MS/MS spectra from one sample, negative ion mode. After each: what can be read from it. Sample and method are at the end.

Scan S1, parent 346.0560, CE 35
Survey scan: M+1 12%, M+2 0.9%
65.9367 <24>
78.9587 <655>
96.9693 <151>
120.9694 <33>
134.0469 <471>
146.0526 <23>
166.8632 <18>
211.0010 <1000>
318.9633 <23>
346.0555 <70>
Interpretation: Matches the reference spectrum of 3'-AMP. Formula C10H14N5O7P, ion [M-H]-, structure Nc1ncnc2c1ncn2C1OC(CO)C(OP(=O)(O)O)C1O. Stereochemistry is not determined. (Ribonucleoside 3'-phosphates). Elutes at 273 s.
Fragment ions: 346.0555 = C10H13N5O7P- (precursor); 211.0010 = C5H8O7P- from *C1OC(CO)C(OP(=O)(O)O)C1O; 134.0469 = C5H4N5- deprotonated adenine; 120.9694 = C2H2O4P-; 96.9693 = H2O4P- dihydrogen phosphate; 78.9587 = O3P- metaphosphate

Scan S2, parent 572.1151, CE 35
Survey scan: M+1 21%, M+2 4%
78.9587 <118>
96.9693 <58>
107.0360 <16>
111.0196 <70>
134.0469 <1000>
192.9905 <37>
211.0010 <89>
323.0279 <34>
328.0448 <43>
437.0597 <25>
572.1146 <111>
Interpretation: Likely formula C19H24N7O12P ([M-H]-, ion C19H23N7O12P-). Confidence 0.99. Elutes at 285 s.
Fragment ions: 572.1146 = C19H23N7O12P- (precursor); 211.0010 = C5H8O7P-; 134.0469 = C5H4N5-; 111.0196 = C4H3N2O2-; 96.9693 = H2O4P-; 78.9587 = O3P-
Candidates for C19H24N7O12P [M-H]-, with the chance of each: Nc1ncnc2c1ncn2C1OC(CO)C(OP(=O)(O)OCC2OC(n3ccc(=O)[nH]c3=O)C(O)C2O)C1O (0.48); Uridylyladenosine, Nc1ncnc2c1ncn2C1OC(COP(=O)(O)OC2C(CO)OC(n3ccc(=O)[nH]c3=O)C2O)C(O)C1O (0.15); Nc1ncnc2c1ncn2C1OC(CO)C(O)C1OP(=O)(O)OCC1OC(n2ccc(=O)[nH]c2=O)C(O)C1O (0.07); Nc1ncnc2c1ncn2C1OC(COP(=O)(O)OC2C(O)C(CO)OC2n2ccc(O)nc2=O)C(O)C1O (0.05); none of these (0.25)

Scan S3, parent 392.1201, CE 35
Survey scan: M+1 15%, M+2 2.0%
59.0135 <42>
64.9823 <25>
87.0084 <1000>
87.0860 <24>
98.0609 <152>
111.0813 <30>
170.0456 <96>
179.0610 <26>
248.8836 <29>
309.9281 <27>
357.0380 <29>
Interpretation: Likely formula C15H23NO11 ([M-H]-, ion C15H22NO11-). Class: Organooxygen compounds. Confidence 0.91. Elutes at 292 s.
Fragment ions: 170.0456 = C7H8NO4-; 98.0609 = C5H8NO-; 87.0084 = C3H3O3-; 59.0135 = C2H3O2-
Candidates for C15H23NO11 [M-H]-, with the chance of each: CC(=O)NC1C(O)CC(O)(C(=O)O)OC1C(O)C(COC(C)=O)OC(C)=O (0.18); CC(=O)NC1C(O)CC(O)(C(=O)O)OC1C(OC(C)=O)C(O)COC(C)=O (0.12); CC(=O)NC(C(O)CC(=O)C(=O)O)C(O)C(OC(C)=O)C(O)COC(C)=O (0.03); none of these (0.67)

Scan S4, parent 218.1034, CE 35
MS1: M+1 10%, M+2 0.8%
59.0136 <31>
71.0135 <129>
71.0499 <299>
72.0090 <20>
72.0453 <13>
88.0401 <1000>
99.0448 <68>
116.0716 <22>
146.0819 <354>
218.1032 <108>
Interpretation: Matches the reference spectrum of pantothenic acid. Formula C9H17NO5, ion [M-H]-, structure CC(C)(CO)C(O)C(=O)NCCC(=O)O. Compound class: Organic oxygen compounds > Organooxygen compounds. Elutes at 295 s.
Fragment ions: 218.1032 = C9H16NO5- (precursor); 146.0819 = C6H12NO3- from *NC(=O)C(O)C(C)(C)CO; 116.0716 = C5H10NO2- (loss of C4H6O3); 99.0448 = C5H7O2- (loss of C4H9NO3); 88.0401 = C3H6NO2- (loss of C6H10O3); 72.0090 = C2H2NO2- (loss of C7H14O3); 71.0499 = C4H7O- from *C(C)(C)CO; 71.0135 = C3H3O2- (loss of C6H13NO3); 59.0136 = C2H3O2- acetate or sugar cross-ring ion

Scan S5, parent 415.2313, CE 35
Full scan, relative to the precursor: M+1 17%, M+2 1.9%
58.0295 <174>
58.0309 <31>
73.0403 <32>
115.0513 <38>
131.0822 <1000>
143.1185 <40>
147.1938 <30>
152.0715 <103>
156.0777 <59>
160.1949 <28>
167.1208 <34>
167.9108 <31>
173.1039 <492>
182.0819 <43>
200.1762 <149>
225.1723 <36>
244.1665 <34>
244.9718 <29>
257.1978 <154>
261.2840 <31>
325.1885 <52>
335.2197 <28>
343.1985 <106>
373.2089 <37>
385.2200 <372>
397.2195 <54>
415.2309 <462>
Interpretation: Likely formula C17H32N6O6 ([M-H]-, ion C17H31N6O6-). Class: Polypeptides. Confidence 0.98. Elutes at 309 s.
Fragment ions: 415.2309 = C17H31N6O6- (precursor); 397.2195 = C17H29N6O5- (loss of H2O); 385.2200 = C16H29N6O5- (loss of CH2O); 343.1985 = C15H27N4O5- (loss of C2H4N2O); 257.1978 = C12H25N4O2- (loss of C5H6N2O4); 200.1762 = C10H22N3O-; 182.0819 = C9H12NO3-; 173.1039 = C6H13N4O2-; 156.0777 = C6H10N3O2-; 152.0715 = C8H10NO2-; 143.1185 = C7H15N2O-; 131.0822 = C5H11N2O2-; 58.0295 = C2H4NO-

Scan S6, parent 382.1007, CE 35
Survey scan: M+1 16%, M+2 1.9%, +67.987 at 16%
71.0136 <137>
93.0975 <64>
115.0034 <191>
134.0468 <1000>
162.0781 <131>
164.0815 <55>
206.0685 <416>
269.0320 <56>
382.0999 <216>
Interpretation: S-N6-succinyladenosine, C14H17N5O8, [M-H]-, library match (level 2). SMILES O=C(O)CC(Nc1ncnc2c1ncn2C1OC(CO)C(O)C1O)C(=O)O. Belongs to Nucleosides, nucleotides, and analogues > Purine nucleosides. Elutes at 318 s.
Fragment ions: 382.0999 = C14H16N5O8- (precursor); 206.0685 = C8H8N5O2- (loss of C6H8O6); 162.0781 = C7H8N5-; 134.0468 = C5H4N5- deprotonated adenine; 115.0034 = C4H3O4- from *C(CC(=O)O)C(=O)O; 71.0136 = C3H3O2-

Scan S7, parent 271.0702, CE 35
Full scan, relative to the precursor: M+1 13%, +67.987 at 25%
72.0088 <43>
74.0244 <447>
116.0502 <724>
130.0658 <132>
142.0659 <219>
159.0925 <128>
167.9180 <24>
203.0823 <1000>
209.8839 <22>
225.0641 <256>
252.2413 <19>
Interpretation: Ion formula C12H12N2NaO4-; adduct and structure open. This ion alone may not settle the call. Confidence 0.98. Elutes at 323 s.
Fragment ions: 225.0641 = C11H10N2NaO2- (loss of CH2O2); 203.0823 = C11H11N2O2- (loss of CHNaO2); 159.0925 = C10H11N2- (loss of C2HNaO4); 142.0659 = C10H8N- (loss of C2H4NNaO4); 130.0658 = C9H8N- (loss of C3H4NNaO4); 116.0502 = C8H6N- (loss of C4H6NNaO4); 74.0244 = C2H4NO2- (loss of C10H8NNaO2); 72.0088 = C2H2NO2- (loss of C10H10NNaO2)

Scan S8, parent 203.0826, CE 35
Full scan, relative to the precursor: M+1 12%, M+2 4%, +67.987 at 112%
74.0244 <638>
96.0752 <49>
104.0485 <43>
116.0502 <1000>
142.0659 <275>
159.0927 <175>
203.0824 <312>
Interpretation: Ion formula C11H11N2O2-; adduct and structure open. Confidence 1.00. Elutes at 323 s.
Fragment ions: 203.0824 = C11H11N2O2- (precursor); 159.0927 = C10H11N2- (loss of CO2); 142.0659 = C10H8N- (loss of CH3NO2); 116.0502 = C8H6N- (loss of C3H5NO2); 74.0244 = C2H4NO2- (loss of C9H7N)

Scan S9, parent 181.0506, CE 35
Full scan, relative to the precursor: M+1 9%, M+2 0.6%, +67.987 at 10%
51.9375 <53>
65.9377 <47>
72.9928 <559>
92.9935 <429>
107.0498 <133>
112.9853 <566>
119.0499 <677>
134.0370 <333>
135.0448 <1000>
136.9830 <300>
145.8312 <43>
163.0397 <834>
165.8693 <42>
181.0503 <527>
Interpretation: Ion formula C9H9O4-; adduct and structure open. Class: Phenylpropanoic acids. Confidence 1.00. Elutes at 333 s.
Fragment ions: 181.0503 = C9H9O4- (precursor); 163.0397 = C9H7O3- (loss of H2O); 135.0448 = C8H7O2- (loss of CH2O2); 134.0370 = C8H6O2-•; 119.0499 = C8H7O- (loss of CH2O3); 107.0498 = C7H7O- (loss of C2H2O3); 72.9928 = C2HO3- (loss of C7H8O)

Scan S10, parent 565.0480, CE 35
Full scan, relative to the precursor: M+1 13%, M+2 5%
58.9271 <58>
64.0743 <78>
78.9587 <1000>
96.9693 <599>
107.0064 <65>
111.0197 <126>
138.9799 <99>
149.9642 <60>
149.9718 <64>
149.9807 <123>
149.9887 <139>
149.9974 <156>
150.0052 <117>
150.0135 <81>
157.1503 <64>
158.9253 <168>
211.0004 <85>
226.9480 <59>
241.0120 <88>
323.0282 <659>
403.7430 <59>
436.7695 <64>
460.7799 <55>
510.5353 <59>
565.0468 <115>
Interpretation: Level 3: C15H24N2O17P2 | [M-H]- | Uridine diphosphate glucose or isomer | O=c1nc(O)ccn1C1OC(COP(=O)(O)OP(=O)(O)OC2OC(CO)C(O)C(O)C2O)C(O)C1O. Elutes at 345 s.
Fragment ions: 565.0468 = C15H23N2O17P2- (precursor); 323.0282 = C9H12N2O9P-; 241.0120 = C6H10O8P-; 211.0004 = C5H8O7P-; 138.9799 = C2H4O5P-; 111.0197 = C4H3N2O2-; 96.9693 = H2O4P-; 78.9587 = O3P-

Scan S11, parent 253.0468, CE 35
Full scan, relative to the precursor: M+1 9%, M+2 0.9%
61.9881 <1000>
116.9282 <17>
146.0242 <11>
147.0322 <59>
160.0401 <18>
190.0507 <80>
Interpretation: Ion formula C10H9N2O6-; adduct and structure open. Confidence 0.99. Elutes at 348 s.

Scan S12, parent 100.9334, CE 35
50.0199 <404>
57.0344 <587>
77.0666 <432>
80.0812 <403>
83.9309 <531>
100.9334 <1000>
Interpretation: Unknown. Elutes at 348 s.

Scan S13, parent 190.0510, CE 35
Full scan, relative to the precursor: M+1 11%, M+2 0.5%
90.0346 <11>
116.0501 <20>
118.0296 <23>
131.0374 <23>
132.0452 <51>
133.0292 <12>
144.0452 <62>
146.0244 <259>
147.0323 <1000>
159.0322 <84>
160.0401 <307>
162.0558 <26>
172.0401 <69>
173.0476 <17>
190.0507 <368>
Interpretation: Ion formula C10H8NO3-; adduct and structure open. Confidence 1.00. Elutes at 349 s.
Fragment ions: 190.0507 = C10H8NO3- (precursor); 172.0401 = C10H6NO2- (loss of H2O); 160.0401 = C9H6NO2- (loss of CH2O); 147.0323 = C8H5NO2-•; 144.0452 = C9H6NO- (loss of CH2O2); 132.0452 = C8H6NO- (loss of C2H2O2)

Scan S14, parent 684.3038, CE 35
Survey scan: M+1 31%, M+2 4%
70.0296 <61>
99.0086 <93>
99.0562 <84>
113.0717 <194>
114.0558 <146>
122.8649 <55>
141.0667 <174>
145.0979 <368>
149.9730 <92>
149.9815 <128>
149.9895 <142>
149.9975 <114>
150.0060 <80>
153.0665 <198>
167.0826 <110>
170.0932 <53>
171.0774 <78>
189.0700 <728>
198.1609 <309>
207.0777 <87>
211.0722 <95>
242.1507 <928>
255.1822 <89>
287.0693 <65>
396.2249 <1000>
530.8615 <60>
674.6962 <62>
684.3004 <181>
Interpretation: Likely formula C29H47N7O10S ([M-H]-, ion C29H46N7O10S-). Class: Polypeptides. Confidence 0.91. Elutes at 356 s.
Fragment ions: 684.3004 = C29H46N7O10S- (precursor); 396.2249 = C18H30N5O5-; 255.1822 = C12H23N4O2-; 242.1507 = C11H20N3O3-; 211.0722 = C9H11N2O4-; 207.0777 = C10H11N2O3-; 198.1609 = C10H20N3O-; 171.0774 = C7H11N2O3-; 170.0932 = C7H12N3O2-; 167.0826 = C8H11N2O2-; 153.0665 = C7H9N2O2-; 145.0979 = C6H13N2O2-; 141.0667 = C6H9N2O2-; 114.0558 = C5H8NO2-; 113.0717 = C5H9N2O-; 99.0562 = C4H7N2O-; 99.0086 = C4H3O3-; 70.0296 = C3H4NO-
Candidates for C29H47N7O10S [M-H]-, with the chance of each: CSCCC(NC(C)=O)C(=O)NC(CC(=O)O)C(=O)N1CCCC1C(=O)NCC(=O)N1CCCC1C(=O)NC(CCCCN)C(=O)O (in silico) (0.19); none of these (0.81)

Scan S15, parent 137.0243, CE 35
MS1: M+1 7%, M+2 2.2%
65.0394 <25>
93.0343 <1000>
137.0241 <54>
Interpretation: Likely formula C7H6O3 ([M-H]-, ion C7H5O3-). Confidence 0.91. Elutes at 356 s.
Fragment ions: 137.0241 = C7H5O3- (precursor); 93.0343 = C6H5O- (loss of CO2)
Candidates for C7H6O3 [M-H]-, with the chance of each: Salicylic acid, O=C(O)c1ccccc1O (0.27); 4-Hydroxybenzoic acid, O=C(O)c1ccc(O)cc1 (0.13); 5-oxocyclohexa-1,3-diene-1-carboxylic acid, O=C1C=CC=C(C(=O)O)C1 (0.04); none of these (0.56)

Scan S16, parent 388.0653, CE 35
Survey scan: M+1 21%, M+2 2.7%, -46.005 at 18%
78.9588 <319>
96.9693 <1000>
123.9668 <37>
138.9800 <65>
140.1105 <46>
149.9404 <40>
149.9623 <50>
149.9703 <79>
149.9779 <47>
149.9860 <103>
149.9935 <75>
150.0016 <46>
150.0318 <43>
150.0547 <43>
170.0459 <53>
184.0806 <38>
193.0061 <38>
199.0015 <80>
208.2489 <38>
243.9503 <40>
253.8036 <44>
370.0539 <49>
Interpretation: Ion formula C11H19NO12P-; adduct and structure open. Class: Organooxygen compounds. Confidence 1.00. Elutes at 372 s.
Fragment ions: 370.0539 = C11H17NO11P- (loss of H2O); 199.0015 = C4H8O7P- (loss of C7H11NO5); 170.0459 = C7H8NO4-; 150.0318 = C4H9NO3P-; 138.9800 = C2H4O5P-; 96.9693 = H2O4P-; 78.9588 = O3P-

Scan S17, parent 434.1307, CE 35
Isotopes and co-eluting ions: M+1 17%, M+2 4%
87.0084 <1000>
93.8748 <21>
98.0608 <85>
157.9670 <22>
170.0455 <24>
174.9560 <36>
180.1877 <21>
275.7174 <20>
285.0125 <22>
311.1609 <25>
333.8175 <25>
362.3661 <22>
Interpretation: Tentative composition C17H24NO12-. Confidence 0.72. Elutes at 380 s.
Fragment ions: 98.0608 = C5H8NO-; 87.0084 = C3H3O3-
Candidates for C17H25NO12 [M-H]-, with the chance of each: CC(=O)NC1C(O)CC(O)(C(=O)O)OC1C(OC(C)=O)C(COC(C)=O)OC(C)=O (0.33); none of these (0.67)

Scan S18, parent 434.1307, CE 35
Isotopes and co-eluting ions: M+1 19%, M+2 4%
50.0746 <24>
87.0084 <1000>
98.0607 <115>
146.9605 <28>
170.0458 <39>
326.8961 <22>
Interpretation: Tentative composition C17H24NO12-. Confidence 0.72. Elutes at 401 s.
Fragment ions: 98.0607 = C5H8NO-; 87.0084 = C3H3O3-
Candidates for C17H25NO12 [M-H]-, with the chance of each: CC(=O)NC1C(O)CC(O)(C(=O)O)OC1C(OC(C)=O)C(COC(C)=O)OC(C)=O (0.33); none of these (0.67)

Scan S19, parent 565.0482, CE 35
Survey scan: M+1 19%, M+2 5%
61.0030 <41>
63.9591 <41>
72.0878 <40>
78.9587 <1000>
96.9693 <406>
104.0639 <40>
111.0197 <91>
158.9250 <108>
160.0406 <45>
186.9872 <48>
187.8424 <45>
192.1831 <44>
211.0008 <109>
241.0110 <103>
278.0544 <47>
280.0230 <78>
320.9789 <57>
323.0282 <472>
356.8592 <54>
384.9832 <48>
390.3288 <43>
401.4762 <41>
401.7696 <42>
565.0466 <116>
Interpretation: [M-H]- of Uridine diphosphate glucose (C15H24N2O17P2); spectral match. O=P(O)(OC1OC(CO)C(O)C(O)C1O)OP(=O)(O)OCC1OC(n2ccc(O)nc2=O)C(O)C1O A positional isomer or stereoisomer could give the same spectrum. Elutes at 411 s.
Fragment ions: 565.0466 = C15H23N2O17P2- (precursor); 384.9832 = C9H11N2O11P2- (loss of C6H12O6); 323.0282 = C9H12N2O9P-; 280.0230 = C8H11NO8P-; 241.0110 = C6H10O8P-; 211.0008 = C5H8O7P-; 111.0197 = C4H3N2O2-; 96.9693 = H2O4P-; 78.9587 = O3P-

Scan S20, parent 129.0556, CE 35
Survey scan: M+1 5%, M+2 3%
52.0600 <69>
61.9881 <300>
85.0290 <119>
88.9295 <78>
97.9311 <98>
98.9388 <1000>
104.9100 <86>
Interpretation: Unassigned. Elutes at 426 s.

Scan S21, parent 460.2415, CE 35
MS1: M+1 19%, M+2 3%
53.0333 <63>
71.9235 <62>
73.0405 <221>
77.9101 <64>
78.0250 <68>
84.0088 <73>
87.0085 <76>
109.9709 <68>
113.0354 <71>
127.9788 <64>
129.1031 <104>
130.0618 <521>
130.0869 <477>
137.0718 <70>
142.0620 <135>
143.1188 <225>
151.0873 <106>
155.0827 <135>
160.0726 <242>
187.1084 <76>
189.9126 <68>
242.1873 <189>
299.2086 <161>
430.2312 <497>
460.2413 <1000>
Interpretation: Likely formula C19H35N5O8 ([M-H]-, ion C19H34N5O8-). Class: Polypeptides. Confidence 0.95. Elutes at 437 s.
Fragment ions: 460.2413 = C19H34N5O8- (precursor); 299.2086 = C14H27N4O3- (loss of C5H7NO5); 242.1873 = C12H24N3O2-; 187.1084 = C8H15N2O3-; 160.0726 = C5H10N3O3-; 155.0827 = C7H11N2O2-; 151.0873 = C8H11N2O-; 143.1188 = C7H15N2O-; 142.0620 = C5H8N3O2-; 137.0718 = C7H9N2O-; 130.0869 = C6H12NO2-; 130.0618 = C4H8N3O2-; 129.1031 = C6H13N2O-; 113.0354 = C4H5N2O2-; 87.0085 = C3H3O3-; 84.0088 = C3H2NO2-; 73.0405 = C2H5N2O-

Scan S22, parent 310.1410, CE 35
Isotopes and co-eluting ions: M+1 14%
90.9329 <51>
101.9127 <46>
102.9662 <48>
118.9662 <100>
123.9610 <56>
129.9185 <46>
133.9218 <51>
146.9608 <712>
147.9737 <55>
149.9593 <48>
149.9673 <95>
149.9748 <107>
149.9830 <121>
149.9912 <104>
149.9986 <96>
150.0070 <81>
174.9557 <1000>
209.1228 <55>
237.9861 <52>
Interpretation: No annotation. Elutes at 443 s.

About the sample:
Species: Homo sapiens
Mass spectrometer: Thermo Fusion Tribrid Orbitrap
Sample: material: colon biopsy; clinical group: non-IBD control; treatment: none (non-IBD control); sample source: Biopsy; factor: Control; chromatography: Reversed phase; ACQUITY UPLC CSH C18 (100 x 1 mm, 1.7 um)
Data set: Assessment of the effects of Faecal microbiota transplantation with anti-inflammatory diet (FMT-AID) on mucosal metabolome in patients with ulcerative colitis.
